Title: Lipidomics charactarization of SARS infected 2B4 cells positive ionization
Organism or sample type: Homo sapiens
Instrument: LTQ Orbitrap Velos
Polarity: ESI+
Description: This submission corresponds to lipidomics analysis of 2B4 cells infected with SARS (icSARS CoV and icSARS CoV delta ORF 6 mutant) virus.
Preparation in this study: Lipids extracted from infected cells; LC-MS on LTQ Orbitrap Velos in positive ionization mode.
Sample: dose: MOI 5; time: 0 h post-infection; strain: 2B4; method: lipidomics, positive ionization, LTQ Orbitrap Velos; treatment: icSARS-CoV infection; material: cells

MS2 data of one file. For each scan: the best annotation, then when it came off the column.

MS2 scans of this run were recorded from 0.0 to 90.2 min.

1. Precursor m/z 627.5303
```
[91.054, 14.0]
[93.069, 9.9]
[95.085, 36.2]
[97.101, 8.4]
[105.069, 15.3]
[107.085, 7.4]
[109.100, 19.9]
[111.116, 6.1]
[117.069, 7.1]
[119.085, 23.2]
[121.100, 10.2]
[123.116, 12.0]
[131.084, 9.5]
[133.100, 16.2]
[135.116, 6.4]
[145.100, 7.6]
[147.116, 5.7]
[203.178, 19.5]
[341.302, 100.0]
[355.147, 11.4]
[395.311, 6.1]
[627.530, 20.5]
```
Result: C41H71O4+; most likely C41H72O5 as [M+H-H2O]+. No structure assigned. Observed at 9.5 min.
Annotated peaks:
627.530 = C41H71O4+ (precursor)
341.302 = C21H41O3+
203.178 = C15H23+
147.116 = C11H15+
145.100 = C11H13+
135.116 = C10H15+
133.100 = C10H13+
131.084 = C10H11+
123.116 = C9H15+
121.100 = C9H13+
119.085 = C9H11+
117.069 = C9H9+
111.116 = C8H15+
109.100 = C8H13+
107.085 = C8H11+
105.069 = C8H9+
97.101 = C7H13+
95.085 = C7H11+
93.069 = C7H9+
91.054 = C7H7+

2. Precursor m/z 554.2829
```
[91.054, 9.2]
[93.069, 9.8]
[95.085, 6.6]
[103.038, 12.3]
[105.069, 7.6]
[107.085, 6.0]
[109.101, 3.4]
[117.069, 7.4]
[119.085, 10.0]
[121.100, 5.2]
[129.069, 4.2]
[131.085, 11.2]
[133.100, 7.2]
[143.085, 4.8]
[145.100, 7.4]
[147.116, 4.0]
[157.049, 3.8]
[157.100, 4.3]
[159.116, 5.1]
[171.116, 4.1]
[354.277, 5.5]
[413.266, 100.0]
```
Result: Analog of LPE 22:6; mass difference +27.9949, +CO. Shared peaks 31, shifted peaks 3. Ion C28H45NO8P+, neutral C28H44NO8P. The scaffold is a hypothesis. Observed at 15.6 min.
Annotated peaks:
413.266 = C26H37O4+
354.277 = C24H36NO+
171.116 = C13H15+
159.116 = C12H15+
157.100 = C12H13+
157.049 = C7H9O4+
147.116 = C11H15+
145.100 = C11H13+
143.085 = C11H11+
133.100 = C10H13+
131.085 = C10H11+
129.069 = C10H9+
121.100 = C9H13+
119.085 = C9H11+
117.069 = C9H9+
109.101 = C8H13+
107.085 = C8H11+
105.069 = C8H9+
95.085 = C7H11+
93.069 = C7H9+
91.054 = C7H7+

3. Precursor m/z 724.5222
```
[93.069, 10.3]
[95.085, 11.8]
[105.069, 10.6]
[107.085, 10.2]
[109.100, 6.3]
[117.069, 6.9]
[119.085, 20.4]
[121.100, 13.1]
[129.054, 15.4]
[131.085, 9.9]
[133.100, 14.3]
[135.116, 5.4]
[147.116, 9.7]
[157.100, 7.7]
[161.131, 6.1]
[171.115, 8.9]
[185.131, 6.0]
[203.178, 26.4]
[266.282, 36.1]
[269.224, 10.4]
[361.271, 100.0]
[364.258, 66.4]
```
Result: Ion formula C41H75NO7P+; adduct and structure open. Likely class: Glycerophospholipids. Observed at 42.9 min.
Annotated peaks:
364.258 = C18H39NO4P+
361.271 = C23H37O3+
269.224 = C20H29+
266.282 = C18H36N+
203.178 = C15H23+
185.131 = C14H17+
171.115 = C13H15+
161.131 = C12H17+
157.100 = C12H13+
147.116 = C11H15+
135.116 = C10H15+
133.100 = C10H13+
131.085 = C10H11+
129.054 = C6H9O3+
121.100 = C9H13+
119.085 = C9H11+
117.069 = C9H9+
109.100 = C8H13+
107.085 = C8H11+
105.069 = C8H9+
95.085 = C7H11+
93.069 = C7H9+

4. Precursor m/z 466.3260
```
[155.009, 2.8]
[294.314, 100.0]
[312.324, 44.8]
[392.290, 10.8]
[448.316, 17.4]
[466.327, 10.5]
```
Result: C23H49NO6P+; most likely C23H48NO6P as [M+H]+. No structure assigned. Likely class: Glycerophospholipids. Observed at 23.4 min.
Annotated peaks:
466.327 = C23H49NO6P+ (precursor)
448.316 = C23H47NO5P+ loss of H2O
392.290 = C20H43NO4P+ loss of C3H6O2
312.324 = C20H42NO+
294.314 = C20H40N+

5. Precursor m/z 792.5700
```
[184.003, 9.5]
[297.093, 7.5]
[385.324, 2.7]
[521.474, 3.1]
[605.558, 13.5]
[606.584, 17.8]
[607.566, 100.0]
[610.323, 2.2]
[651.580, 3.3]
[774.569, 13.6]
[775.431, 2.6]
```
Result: PS 36:0, C42H82NO10P, [M+H]+; phosphatidylserine by its class-specific fragments. Observed at 26.9 min.
Annotated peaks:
605.558 = C36H78O4P+

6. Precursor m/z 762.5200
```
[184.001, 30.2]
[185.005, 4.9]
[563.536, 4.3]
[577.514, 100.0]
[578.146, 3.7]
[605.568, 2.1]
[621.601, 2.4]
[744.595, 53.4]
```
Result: Lipid: PS 34:1 (C40H76NO10P, [M+H]+). Observed at 30.4 min.
Annotated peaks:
577.514 = C37H69O4+
563.536 = C37H71O3+

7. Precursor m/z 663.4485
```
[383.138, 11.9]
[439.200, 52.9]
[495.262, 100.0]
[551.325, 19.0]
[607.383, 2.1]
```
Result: [M+H]+, C42H63O4P, CC(C)(C)c1ccc(OP(=O)(Oc2ccc(C(C)(C)C)cc2C(C)(C)C)Oc2ccc(C(C)(C)C)cc2C(C)(C)C)c(C(C)(C)C)c1, Tris(2,4-di-tert-butylphenyl)phosphate [level 2]. Observed at 70.5 min.
Annotated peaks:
551.325 = C34H48O4P+
495.262 = C30H40O4P+
439.200 = C26H32O4P+
383.138 = C22H24O4P+

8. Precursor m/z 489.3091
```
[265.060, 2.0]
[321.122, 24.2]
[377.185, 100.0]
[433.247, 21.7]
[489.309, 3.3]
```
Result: C29H46O4P+; most likely C29H45O4P as [M+H]+. No structure assigned. Observed at 25.1 min.
Possible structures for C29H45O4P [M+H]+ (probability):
bis(2,4-ditert-butylphenyl) methyl phosphate, COP(=O)(Oc1ccc(C(C)(C)C)cc1C(C)(C)C)Oc1ccc(C(C)(C)C)cc1C(C)(C)C, p=0.24
none of these, p=0.76
Annotated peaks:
489.309 = C29H46O4P+ (precursor)
433.247 = C25H38O4P+ loss of C4H8
377.185 = C21H30O4P+
321.122 = C17H22O4P+

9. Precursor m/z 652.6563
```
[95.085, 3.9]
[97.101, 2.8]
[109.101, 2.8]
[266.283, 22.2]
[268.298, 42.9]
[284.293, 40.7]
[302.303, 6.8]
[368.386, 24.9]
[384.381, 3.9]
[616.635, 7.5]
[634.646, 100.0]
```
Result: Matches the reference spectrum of Cer 42:0;O2: C42H85NO3, ion [M+H]+. Only the total of carbons and double bonds is known. Belongs to ceramide. Observed at 61.6 min.
Annotated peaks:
634.646 = C42H84NO2+ loss of H2O
616.635 = C42H82NO+ loss of 2 H2O
368.386 = C24H50NO+
302.303 = C18H40NO2+
284.293 = C18H38NO+
268.298 = C18H38N+
266.283 = C18H36N+
109.101 = C8H13+
97.101 = C7H13+
95.085 = C7H11+

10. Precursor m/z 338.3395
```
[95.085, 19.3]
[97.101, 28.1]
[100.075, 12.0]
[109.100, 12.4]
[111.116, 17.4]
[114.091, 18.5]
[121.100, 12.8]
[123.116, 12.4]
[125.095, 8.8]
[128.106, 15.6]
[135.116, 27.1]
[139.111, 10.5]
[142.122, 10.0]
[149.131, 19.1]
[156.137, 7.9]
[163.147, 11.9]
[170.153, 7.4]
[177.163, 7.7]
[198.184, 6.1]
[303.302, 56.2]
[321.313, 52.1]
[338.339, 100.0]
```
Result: C22H44NO+; most likely C22H43NO as [M+H]+. No structure assigned. Likely class: Fatty Acyls. Observed at 1.9 min.
Annotated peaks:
338.339 = C22H44NO+ (precursor)
321.313 = C22H41O+ loss of NH3
303.302 = C22H39+ loss of H2O + NH3
198.184 = C12H24NO+
177.163 = C13H21+
170.153 = C10H20NO+
163.147 = C12H19+
156.137 = C9H18NO+
149.131 = C11H17+
142.122 = C8H16NO+
139.111 = C9H15O+
135.116 = C10H15+
128.106 = C7H14NO+
125.095 = C8H13O+
123.116 = C9H15+
121.100 = C9H13+
114.091 = C6H12NO+
111.116 = C8H15+
109.100 = C8H13+
100.075 = C5H10NO+
97.101 = C7H13+
95.085 = C7H11+

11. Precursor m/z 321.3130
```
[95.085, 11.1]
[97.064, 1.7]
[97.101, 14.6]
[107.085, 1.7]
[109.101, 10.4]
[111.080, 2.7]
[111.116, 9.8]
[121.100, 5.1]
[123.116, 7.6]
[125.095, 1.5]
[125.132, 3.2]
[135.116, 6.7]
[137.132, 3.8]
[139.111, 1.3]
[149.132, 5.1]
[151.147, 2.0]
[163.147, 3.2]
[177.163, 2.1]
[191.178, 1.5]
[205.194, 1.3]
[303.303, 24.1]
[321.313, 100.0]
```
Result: Level 3: related to the [M+H-H2O]+ ion of Lactobacillic acid, CCCCCCC1CC1CCCCCCCCCC(=O)O, with +C3H6 (+42.0470 Da). 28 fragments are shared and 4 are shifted. That gives C22H41O+. Observed at 29.0 min.
Annotated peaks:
321.313 = C22H41O+ (precursor)
303.303 = C22H39+ loss of H2O
205.194 = C15H25+
191.178 = C14H23+
177.163 = C13H21+
163.147 = C12H19+
151.147 = C11H19+
149.132 = C11H17+
139.111 = C9H15O+
137.132 = C10H17+
135.116 = C10H15+
125.132 = C9H17+
125.095 = C8H13O+
123.116 = C9H15+
121.100 = C9H13+
111.116 = C8H15+
111.080 = C7H11O+
109.101 = C8H13+
107.085 = C8H11+
97.101 = C7H13+
97.064 = C6H9O+
95.085 = C7H11+

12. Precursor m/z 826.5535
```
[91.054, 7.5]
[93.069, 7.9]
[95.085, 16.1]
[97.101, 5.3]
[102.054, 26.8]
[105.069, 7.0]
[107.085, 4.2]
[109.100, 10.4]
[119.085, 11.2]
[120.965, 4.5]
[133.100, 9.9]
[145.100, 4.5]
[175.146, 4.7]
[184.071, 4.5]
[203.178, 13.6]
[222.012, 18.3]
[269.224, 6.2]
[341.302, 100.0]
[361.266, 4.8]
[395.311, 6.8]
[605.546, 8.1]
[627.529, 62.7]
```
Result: C45H81NO10P+; most likely C45H80NO10P as [M+H]+. No structure assigned. Likely class: Glycerophospholipids. Observed at 11.3 min.
Possible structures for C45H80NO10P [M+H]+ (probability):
CCCCCC=CCC=CCC=CCC=CCCCC(=O)OC(COC(=O)CCCCCCCCCCCCCCCCC)COP(=O)(O)OCCNCC(=O)O, p=0.24
none of these, p=0.76
Annotated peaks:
627.529 = C41H71O4+
605.546 = C39H73O4+
395.311 = C24H43O4+
341.302 = C21H41O3+
269.224 = C20H29+
203.178 = C15H23+
184.071 = C5H15NO4P+
145.100 = C11H13+
133.100 = C10H13+
119.085 = C9H11+
109.100 = C8H13+
107.085 = C8H11+
105.069 = C8H9+
102.054 = C4H8NO2+
97.101 = C7H13+
95.085 = C7H11+
93.069 = C7H9+
91.054 = C7H7+

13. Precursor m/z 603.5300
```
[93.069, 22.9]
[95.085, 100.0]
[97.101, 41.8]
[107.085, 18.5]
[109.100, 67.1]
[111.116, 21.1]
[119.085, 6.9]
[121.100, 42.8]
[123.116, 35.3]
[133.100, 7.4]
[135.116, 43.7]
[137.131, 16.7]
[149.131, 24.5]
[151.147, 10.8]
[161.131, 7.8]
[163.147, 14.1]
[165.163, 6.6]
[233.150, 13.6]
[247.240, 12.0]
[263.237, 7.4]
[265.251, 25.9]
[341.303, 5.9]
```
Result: C39H71O4+; most likely C39H72O5 as [M+H-H2O]+. No structure assigned. Observed at 34.6 min.
Annotated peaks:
341.303 = C21H41O3+
265.251 = C18H33O+
263.237 = C18H31O+
247.240 = C18H31+
165.163 = C12H21+
163.147 = C12H19+
161.131 = C12H17+
151.147 = C11H19+
149.131 = C11H17+
137.131 = C10H17+
135.116 = C10H15+
133.100 = C10H13+
123.116 = C9H15+
121.100 = C9H13+
119.085 = C9H11+
111.116 = C8H15+
109.100 = C8H13+
107.085 = C8H11+
97.101 = C7H13+
95.085 = C7H11+
93.069 = C7H9+

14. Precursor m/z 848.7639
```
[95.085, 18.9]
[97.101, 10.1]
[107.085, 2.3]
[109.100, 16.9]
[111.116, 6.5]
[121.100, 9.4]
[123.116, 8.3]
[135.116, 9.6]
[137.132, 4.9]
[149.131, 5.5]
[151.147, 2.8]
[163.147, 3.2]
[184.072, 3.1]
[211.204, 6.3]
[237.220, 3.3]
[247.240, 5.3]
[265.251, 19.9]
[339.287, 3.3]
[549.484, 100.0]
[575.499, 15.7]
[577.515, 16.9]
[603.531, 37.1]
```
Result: Lipid: TG 50:2 (C53H98O6, [M+NH4]+). Observed at 67.3 min.
Annotated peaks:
603.531 = C39H71O4+
577.515 = C37H69O4+
575.499 = C37H67O4+
549.484 = C35H65O4+
265.251 = C18H33O+
247.240 = C18H31+
211.204 = C14H27O+
149.131 = C11H17+
137.132 = C10H17+
135.116 = C10H15+
123.116 = C9H15+
121.100 = C9H13+
111.116 = C8H15+
109.100 = C8H13+
97.101 = C7H13+
95.085 = C7H11+

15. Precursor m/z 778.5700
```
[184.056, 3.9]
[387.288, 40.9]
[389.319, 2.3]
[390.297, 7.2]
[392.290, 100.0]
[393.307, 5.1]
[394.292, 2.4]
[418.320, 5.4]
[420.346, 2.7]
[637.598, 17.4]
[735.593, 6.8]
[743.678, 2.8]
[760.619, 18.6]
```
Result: Ion formula C45H81NO7P+; adduct and structure open. Observed at 54.5 min.
Annotated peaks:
390.297 = C24H40NO3+
387.288 = C25H39O3+

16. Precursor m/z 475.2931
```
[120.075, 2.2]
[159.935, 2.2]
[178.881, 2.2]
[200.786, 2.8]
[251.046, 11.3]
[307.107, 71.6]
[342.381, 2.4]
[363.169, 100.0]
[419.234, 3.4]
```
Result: C28H44O4P+; most likely C28H43O4P as [M+H]+. No structure assigned. Observed at 15.3 min.
Possible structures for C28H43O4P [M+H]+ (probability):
bis(2,4-ditert-butylphenyl) hydrogen phosphate, CC(C)(C)c1ccc(OP(=O)(O)Oc2ccc(C(C)(C)C)cc2C(C)(C)C)c(C(C)(C)C)c1, p=0.35
none of these, p=0.65
Annotated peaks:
363.169 = C20H28O4P+
307.107 = C16H20O4P+
251.046 = C12H12O4P+

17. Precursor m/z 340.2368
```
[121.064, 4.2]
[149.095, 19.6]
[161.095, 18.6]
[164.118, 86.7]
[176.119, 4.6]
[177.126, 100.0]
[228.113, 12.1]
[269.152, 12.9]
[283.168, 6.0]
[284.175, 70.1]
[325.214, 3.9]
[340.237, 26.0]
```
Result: C23H32O2, seen as [M]+. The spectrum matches 2,2`-Methylenebis(6-tert-butyl-p-cresol), c1(Cc2cc(C)cc(C(C)(C)C)c2O)cc(C)cc(C(C)(C)C)c1O (MSI level 2). (Benzene and substituted derivatives). Observed at 21.5 min.
Annotated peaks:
340.237 = C23H32O2+ (precursor)
325.214 = C22H29O2+ loss of CH3
284.175 = C19H24O2+•
283.168 = C19H23O2+ loss of C4H9
269.152 = C18H21O2+ loss of C5H11
228.113 = C15H16O2+•
177.126 = C12H17O+
164.118 = C11H16O+•
161.095 = C11H13O+
149.095 = C10H13O+
121.064 = C8H9O+

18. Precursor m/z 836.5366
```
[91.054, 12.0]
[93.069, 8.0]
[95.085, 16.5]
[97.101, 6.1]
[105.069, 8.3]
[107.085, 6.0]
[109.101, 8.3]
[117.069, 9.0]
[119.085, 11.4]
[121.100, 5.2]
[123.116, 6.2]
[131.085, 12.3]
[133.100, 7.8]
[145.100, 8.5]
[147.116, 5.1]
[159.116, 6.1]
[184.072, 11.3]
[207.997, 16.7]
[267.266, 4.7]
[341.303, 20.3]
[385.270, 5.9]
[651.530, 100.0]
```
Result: Fragments are those of a phosphatidylserine. Mass fits PS 40:6, C46H78NO10P, as [M+H]+. Sum composition; the individual chains are not resolved. Observed at 10.9 min.
Annotated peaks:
341.303 = C21H41O3+
267.266 = C18H35O+
159.116 = C12H15+
147.116 = C11H15+
145.100 = C11H13+
133.100 = C10H13+
131.085 = C10H11+
123.116 = C9H15+
121.100 = C9H13+
119.085 = C9H11+
117.069 = C9H9+
109.101 = C8H13+
107.085 = C8H11+
105.069 = C8H9+
97.101 = C7H13+
95.085 = C7H11+
93.069 = C7H9+
91.054 = C7H7+
